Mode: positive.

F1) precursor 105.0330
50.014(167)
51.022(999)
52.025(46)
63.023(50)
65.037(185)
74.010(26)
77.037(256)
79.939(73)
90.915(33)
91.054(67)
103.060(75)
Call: Best ion formula, uncertain: C7H5O+. tR 100 s.
Peak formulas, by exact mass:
- 51.022 C4H3+
- 63.023 C5H3+
- 77.037 C6H5+

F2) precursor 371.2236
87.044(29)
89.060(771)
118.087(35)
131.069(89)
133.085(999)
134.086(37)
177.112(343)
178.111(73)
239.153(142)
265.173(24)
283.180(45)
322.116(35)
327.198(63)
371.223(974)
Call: C16H34O9, seen as [M+H]+; assigned to Octaethylene glycol, OCCOCCOCCOCCOCCOCCOCCOCCO. Class: Organooxygen compounds. tR 57 s.
Peak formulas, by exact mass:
- 89.060 C4H9O2+ (piece *CCOCCO)
- 131.069 C6H11O3+
- 133.085 C6H13O3+ (piece *CCOCCOCCO)
- 177.112 C8H17O4+ (piece *CCOCCOCCOCCO)
- 327.198 C14H31O8+
- 371.223 C16H35O9+ precursor
Ranked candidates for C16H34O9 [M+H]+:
- Octaethylene glycol, OCCOCCOCCOCCOCCOCCOCCOCCO: 90%
- none of these: 10%

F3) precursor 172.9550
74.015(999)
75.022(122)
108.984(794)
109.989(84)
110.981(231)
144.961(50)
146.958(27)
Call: Best ion formula, uncertain: C7H3Cl2O+. tR 110 s.
Peak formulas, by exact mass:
- 144.961 C6H3Cl2+

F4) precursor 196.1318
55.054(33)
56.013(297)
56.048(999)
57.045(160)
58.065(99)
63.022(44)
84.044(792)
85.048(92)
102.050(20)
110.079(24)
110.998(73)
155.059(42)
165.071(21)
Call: Composition C11H18NO2+; not identified further. tR 82 s.
Peak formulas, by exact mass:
- 56.013 C2H2NO+
- 56.048 C3H6N+
- 58.065 C3H8N+
- 63.022 C5H3+
- 84.044 C4H6NO+

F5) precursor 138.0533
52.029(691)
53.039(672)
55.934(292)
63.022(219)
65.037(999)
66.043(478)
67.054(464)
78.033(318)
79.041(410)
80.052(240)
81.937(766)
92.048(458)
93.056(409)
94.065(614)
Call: Composition C7H8NO2+; not identified further. Class: Pyridines and derivatives. tR 53 s.
Peak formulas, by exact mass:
- 53.039 C4H5+
- 63.022 C5H3+
- 65.037 C5H5+
- 67.054 C5H7+
- 78.033 C5H4N+
- 92.048 C6H6N+
- 94.065 C6H8N+

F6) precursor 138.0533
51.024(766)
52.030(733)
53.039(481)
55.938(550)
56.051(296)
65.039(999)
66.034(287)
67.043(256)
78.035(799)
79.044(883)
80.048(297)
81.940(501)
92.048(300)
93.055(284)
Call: Composition C7H8NO2+; not identified further. Class: Pyridines and derivatives. tR 18 s.
Peak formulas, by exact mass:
- 51.024 C4H3+
- 53.039 C4H5+
- 65.039 C5H5+
- 66.034 C4H4N+
- 78.035 C5H4N+
- 92.048 C6H6N+

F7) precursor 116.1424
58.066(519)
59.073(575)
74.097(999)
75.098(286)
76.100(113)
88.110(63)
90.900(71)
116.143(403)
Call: Composition C7H18N+; not identified further. Class: Organonitrogen compounds. tR 24 s.
Peak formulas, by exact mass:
- 58.066 C3H8N+
- 74.097 C4H12N+
- 88.110 C5H14N+
- 116.143 C7H18N+ precursor

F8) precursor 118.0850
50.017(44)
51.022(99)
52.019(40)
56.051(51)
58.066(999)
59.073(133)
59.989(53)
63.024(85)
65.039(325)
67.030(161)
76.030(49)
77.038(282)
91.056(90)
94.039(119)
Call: Composition C5H12NO2+; not identified further. tR 80 s.
Peak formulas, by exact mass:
- 51.022 C4H3+
- 52.019 C3H2N+
- 58.066 C3H8N+
- 65.039 C5H5+

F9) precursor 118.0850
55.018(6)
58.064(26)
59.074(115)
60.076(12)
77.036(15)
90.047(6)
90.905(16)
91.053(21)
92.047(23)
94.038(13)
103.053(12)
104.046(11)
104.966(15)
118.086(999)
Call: Composition C5H12NO2+; not identified further. Class: Carboxylic acids and derivatives. tR 51 s.
Peak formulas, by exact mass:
- 55.018 C3H3O+
- 58.064 C3H8N+
- 118.086 C5H12NO2+ precursor

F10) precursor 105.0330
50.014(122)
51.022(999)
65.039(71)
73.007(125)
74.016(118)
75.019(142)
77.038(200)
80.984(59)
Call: Best ion formula, uncertain: C7H5O+. tR 96 s.
Peak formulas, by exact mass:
- 51.022 C4H3+
- 77.038 C6H5+

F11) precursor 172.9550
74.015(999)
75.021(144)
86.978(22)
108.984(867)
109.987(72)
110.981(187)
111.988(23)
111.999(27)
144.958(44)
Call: Best ion formula, uncertain: C7H3Cl2O+. tR 112 s.

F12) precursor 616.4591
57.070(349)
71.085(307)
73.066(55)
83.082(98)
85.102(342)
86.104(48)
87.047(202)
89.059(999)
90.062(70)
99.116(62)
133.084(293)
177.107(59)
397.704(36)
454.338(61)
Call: Ion C30H66NO11+, likely [M+NH4]+ of C30H62O11; structure open. tR 139 s.
Peak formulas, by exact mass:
- 57.070 C4H9+
- 71.085 C5H11+
- 85.102 C6H13+
- 89.059 C4H9O2+
- 99.116 C7H15+
- 133.084 C6H13O3+
- 454.338 C22H48NO8+
Ranked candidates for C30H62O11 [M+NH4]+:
- CCCCCCCCCCOCCOCCOCCOCCOCCOCCOCCOCCOCCOCCO: 46%
- none of these: 54%

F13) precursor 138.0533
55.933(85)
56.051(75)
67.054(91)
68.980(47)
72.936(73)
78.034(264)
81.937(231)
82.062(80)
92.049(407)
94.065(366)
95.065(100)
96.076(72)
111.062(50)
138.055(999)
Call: Composition C7H8NO2+; not identified further. tR 41 s.
Peak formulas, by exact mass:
- 56.051 C3H6N+
- 67.054 C5H7+
- 78.034 C5H4N+
- 92.049 C6H6N+
- 94.065 C6H8N+
- 138.055 C7H8NO2+ precursor

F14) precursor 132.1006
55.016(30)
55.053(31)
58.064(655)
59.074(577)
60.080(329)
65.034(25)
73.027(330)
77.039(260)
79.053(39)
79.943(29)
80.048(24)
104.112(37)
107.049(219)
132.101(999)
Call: Ion C6H14NO2+, likely [M+H]+ of C6H13NO2; structure open. tR 52 s.
Peak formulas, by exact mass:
- 55.053 C4H7+
- 58.064 C3H8N+
- 60.080 C3H10N+
- 73.027 C3H5O2+
- 79.053 C6H7+
- 132.101 C6H14NO2+ precursor
Ranked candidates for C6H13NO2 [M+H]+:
- Beta-alanine betaine, C[N+](C)(C)CCC(=O)[O-]: 56%
- none of these: 44%

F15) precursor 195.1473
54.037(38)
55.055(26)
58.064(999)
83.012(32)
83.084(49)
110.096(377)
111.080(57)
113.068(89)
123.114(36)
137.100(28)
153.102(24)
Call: Composition C11H19N2O+; not identified further. tR 93 s.
Peak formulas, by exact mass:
- 58.064 C3H8N+
- 83.084 C6H11+
- 110.096 C7H12N+
- 111.080 C7H11O+

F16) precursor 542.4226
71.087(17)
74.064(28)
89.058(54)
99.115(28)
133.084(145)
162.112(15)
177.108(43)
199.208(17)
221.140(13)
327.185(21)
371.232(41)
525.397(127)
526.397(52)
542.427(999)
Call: Composition C27H60NO9+; not identified further. tR 148 s.
Peak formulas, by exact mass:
- 71.087 C5H11+
- 89.058 C4H9O2+
- 99.115 C7H15+
- 133.084 C6H13O3+
- 162.112 C7H16NO3+
- 525.397 C27H57O9+
- 526.397 C26H56NO9+
- 542.427 C27H60NO9+ precursor

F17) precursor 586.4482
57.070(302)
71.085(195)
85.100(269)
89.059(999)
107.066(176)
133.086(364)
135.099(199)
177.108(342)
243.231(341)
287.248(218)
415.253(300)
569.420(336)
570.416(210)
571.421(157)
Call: Composition C29H64NO10+; not identified further. tR 148 s.
Peak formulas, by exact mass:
- 57.070 C4H9+
- 71.085 C5H11+
- 85.100 C6H13+
- 89.059 C4H9O2+
- 133.086 C6H13O3+
- 243.231 C15H31O2+
- 415.253 C18H39O10+
- 569.420 C29H61O10+
- 570.416 C28H60NO10+

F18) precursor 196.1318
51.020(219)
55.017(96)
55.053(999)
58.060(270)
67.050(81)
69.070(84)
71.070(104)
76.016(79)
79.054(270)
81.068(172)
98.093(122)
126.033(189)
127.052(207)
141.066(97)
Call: Composition C11H18NO2+; not identified further. tR 87 s.
Peak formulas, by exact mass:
- 55.017 C3H3O+
- 55.053 C4H7+
- 69.070 C5H9+
- 79.054 C6H7+
- 81.068 C6H9+

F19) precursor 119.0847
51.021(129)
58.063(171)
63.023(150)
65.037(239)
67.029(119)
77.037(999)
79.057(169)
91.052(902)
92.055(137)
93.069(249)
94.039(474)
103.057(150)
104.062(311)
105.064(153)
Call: Composition C9H11+; not identified further. tR 129 s.
Peak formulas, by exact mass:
- 63.023 C5H3+
- 65.037 C5H5+
- 77.037 C6H5+
- 91.052 C7H7+
- 93.069 C7H9+

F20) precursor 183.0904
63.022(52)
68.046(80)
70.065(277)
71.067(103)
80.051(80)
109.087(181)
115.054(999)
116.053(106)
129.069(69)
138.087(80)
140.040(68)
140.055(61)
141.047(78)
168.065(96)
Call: Ion C12H11N2+, likely [M+H]+ of C12H10N2; structure open. tR 70 s.
Peak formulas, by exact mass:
- 63.022 C5H3+
- 115.054 C9H7+
- 129.069 C10H9+
Ranked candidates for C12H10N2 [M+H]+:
- Harman, Cc1nccc2c1[nH]c1ccccc12: 39%
- Marinoquinoline A, Cc1nc2ccccc2c2cc[nH]c12: 7%
- none of these: 54%

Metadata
Sample origin: Antarctic bacteria
Instrument: Agilent QTOF
Treatment: sodium nitroprusside (SNP)
Title: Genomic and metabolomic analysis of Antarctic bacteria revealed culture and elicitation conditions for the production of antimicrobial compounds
